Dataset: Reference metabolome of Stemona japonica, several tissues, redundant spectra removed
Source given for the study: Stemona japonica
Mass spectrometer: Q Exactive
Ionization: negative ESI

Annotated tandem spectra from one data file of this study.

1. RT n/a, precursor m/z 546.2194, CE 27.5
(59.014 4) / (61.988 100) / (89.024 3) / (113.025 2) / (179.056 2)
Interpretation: Best ion formula, uncertain: C24H36NO13-.
Peak formulas, by exact mass: 59.014 = C2H3O2-

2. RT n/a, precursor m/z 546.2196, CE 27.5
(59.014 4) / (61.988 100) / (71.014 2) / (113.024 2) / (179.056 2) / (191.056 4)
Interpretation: Best ion formula, uncertain: C24H36NO13-.
Peak formulas, by exact mass: 59.014 = C2H3O2-

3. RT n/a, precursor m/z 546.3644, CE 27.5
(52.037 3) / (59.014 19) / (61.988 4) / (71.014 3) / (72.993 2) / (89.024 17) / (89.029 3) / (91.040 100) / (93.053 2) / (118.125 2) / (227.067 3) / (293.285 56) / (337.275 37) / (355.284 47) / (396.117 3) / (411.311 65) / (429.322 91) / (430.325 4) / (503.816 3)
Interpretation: Best ion formula, uncertain: C28H52NO9-.
Peak formulas, by exact mass: 59.014 = C2H3O2- | 89.024 = C3H5O3- | 91.040 = C3H7O3- | 293.285 = C20H37O- | 337.275 = C21H37O3- | 355.284 = C21H39O4- | 411.311 = C24H43O5- | 429.322 = C24H45O6-
